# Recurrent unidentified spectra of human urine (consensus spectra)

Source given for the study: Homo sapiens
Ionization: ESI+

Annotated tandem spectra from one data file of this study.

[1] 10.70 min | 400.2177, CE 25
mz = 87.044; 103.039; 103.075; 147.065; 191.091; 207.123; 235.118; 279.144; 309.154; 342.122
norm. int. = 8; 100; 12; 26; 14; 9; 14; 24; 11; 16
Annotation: Likely formula C16H30O10 ([M+NH4]+, ion C16H34NO10+). Class: Carboxylic acids and derivatives.
Fragment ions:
  87.044: C4H7O2+
  103.039: C4H7O3+
  103.075: C5H11O2+
  147.065: C6H11O4+
  191.091: C8H15O5+
  207.123: C9H19O5+ loss of C7H15NO5
  235.118: C10H19O6+ loss of C6H15NO4
  279.144: C12H23O7+ loss of C4H11NO3
  309.154: C13H25O8+ loss of C3H9NO2
Possible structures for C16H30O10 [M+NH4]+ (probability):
  COC(=O)CCOCCOCCOCCOCCOCCOCC(=O)O: 0.14
  CCOC(=O)COCCOCCOCCOCCOCCOCC(=O)O (in silico): 0.11
  other: 0.75

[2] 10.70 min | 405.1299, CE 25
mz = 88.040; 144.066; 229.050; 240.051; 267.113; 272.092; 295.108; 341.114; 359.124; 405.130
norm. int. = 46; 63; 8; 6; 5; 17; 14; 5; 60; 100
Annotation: Level 4: C19H21N2O8+.
Fragment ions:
  88.040: C3H6NO2+
  144.066: C6H10NO3+
  229.050: C13H9O4+ loss of C6H12N2O4
  240.051: C10H10NO6+ loss of C9H11NO2
  267.113: C16H15N2O2+ loss of C3H6O6
  272.092: C15H14NO4+ loss of C4H7NO4
  295.108: C17H15N2O3+ loss of C2H6O5
  341.114: C18H17N2O5+ loss of CH2O2 + H2O
  359.124: C18H19N2O6+ loss of CH2O2
  405.130: precursor

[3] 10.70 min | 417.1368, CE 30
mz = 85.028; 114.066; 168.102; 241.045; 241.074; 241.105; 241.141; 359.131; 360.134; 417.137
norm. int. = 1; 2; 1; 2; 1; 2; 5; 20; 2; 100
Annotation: Composition C16H26NaO11+; not identified further. Another ion of the same compound would help confirm this.
Fragment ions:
  85.028: C4H5O2+
  241.105: C10H18NaO5+ loss of C6H8O6
  241.141: C11H22NaO4+ loss of C5H4O7
  359.131: C14H24NaO9+ loss of C2H2O2
  417.137: precursor

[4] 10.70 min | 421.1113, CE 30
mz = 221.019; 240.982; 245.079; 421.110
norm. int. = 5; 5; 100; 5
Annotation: Likely formula C18H22O10 ([M+Na]+, ion C18H22NaO10+).
Fragment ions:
  245.079: C12H14NaO4+ loss of C6H8O6
  421.110: precursor

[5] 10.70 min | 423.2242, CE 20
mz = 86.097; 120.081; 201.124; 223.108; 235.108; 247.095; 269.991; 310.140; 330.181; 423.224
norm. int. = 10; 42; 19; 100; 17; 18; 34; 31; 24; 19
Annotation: Composition C20H31N4O6+; not identified further. Class: Polypeptides.
Fragment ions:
  86.097: C5H12N+
  120.081: C8H10N+
  201.124: C9H17N2O3+
  223.108: C11H15N2O3+
  235.108: C12H15N2O3+ loss of C8H16N2O3
  247.095: C12H13N3O3+•
  310.140: C14H20N3O5+ loss of C6H11NO
  330.181: C18H24N3O3+ loss of C2H7NO3
  423.224: precursor

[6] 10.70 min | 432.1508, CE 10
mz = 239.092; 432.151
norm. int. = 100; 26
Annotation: Likely formula C18H22O11 ([M+NH4]+, ion C18H26NO11+). Class: Organooxygen compounds.
Fragment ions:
  239.092: C12H15O5+ loss of C6H11NO6
  432.151: precursor

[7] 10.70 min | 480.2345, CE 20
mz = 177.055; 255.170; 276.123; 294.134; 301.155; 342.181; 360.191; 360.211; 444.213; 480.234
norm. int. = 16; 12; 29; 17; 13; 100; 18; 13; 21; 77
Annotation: Likely formula C23H33N3O8 ([M+H]+, ion C23H34N3O8+). Class: Carboxylic acids and derivatives.
Fragment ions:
  177.055: C10H9O3+
  255.170: C13H23N2O3+
  276.123: C15H18NO4+
  294.134: C15H20NO5+ loss of C8H14N2O3
  301.155: C17H21N2O3+ loss of C6H13NO5
  342.181: C19H24N3O3+ loss of C4H10O5
  444.213: C23H30N3O6+ loss of 2 H2O
  480.234: precursor

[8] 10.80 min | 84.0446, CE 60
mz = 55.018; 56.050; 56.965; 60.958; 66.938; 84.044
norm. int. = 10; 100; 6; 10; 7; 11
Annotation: Composition C4H6NO+; not identified further. May be an in-source fragment.
Fragment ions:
  55.018: C3H3O+ loss of CH3N
  56.050: C3H6N+ loss of CO
  84.044: precursor

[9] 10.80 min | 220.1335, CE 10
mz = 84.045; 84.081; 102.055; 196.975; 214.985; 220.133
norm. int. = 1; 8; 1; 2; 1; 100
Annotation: Composition C13H18NO2+; not identified further.
Fragment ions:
  84.045: C4H6NO+ loss of C9H12O
  84.081: C5H10N+ loss of C8H8O2
  102.055: C4H8NO2+ loss of C9H10
  220.133: precursor

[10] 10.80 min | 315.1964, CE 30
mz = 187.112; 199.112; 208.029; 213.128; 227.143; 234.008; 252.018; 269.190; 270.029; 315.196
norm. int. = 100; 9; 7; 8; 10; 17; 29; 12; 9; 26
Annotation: Likely formula C20H26O3 ([M+H]+, ion C20H27O3+). Class: Prenol lipids.
Fragment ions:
  187.112: C13H15O+ loss of C7H12O2
  199.112: C14H15O+ loss of C6H12O2
  213.128: C15H17O+ loss of C5H10O2
  227.143: C16H19O+ loss of C4H8O2
  269.190: C19H25O+ loss of CH2O2
  315.196: precursor
Possible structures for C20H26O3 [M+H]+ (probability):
  CC(C)c1ccc2c(c1)C(=O)CC1C(C)(C(=O)O)CCCC21C: 0.36
  CC(C)c1ccc2c(c1)C(=O)CC1C(C)(OC=O)CCCC21C: 0.06
  other: 0.58

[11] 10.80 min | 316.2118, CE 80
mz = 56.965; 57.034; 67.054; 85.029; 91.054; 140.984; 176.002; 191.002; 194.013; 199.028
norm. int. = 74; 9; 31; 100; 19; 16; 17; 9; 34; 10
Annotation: [M+H]+ of CAR 9:1;O, C16H29NO5 (rule-based lipid annotation).
Fragment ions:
  57.034: C3H5O+
  67.054: C5H7+
  85.029: C4H5O2+
  91.054: C7H7+

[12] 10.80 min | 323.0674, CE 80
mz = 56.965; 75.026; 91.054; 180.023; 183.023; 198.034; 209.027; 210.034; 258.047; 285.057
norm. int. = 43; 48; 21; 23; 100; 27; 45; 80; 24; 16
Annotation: Likely formula C12H16N2O5S ([M+Na]+, ion C12H16N2NaO5S+). Class: Carboxylic acids and derivatives. Another ion of the same compound would help confirm this.
Fragment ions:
  75.026: C3H7S+
  91.054: C7H7+
  198.034: C9H10O3S+•
  209.027: C10H9O3S+ loss of C2H7N2NaO2
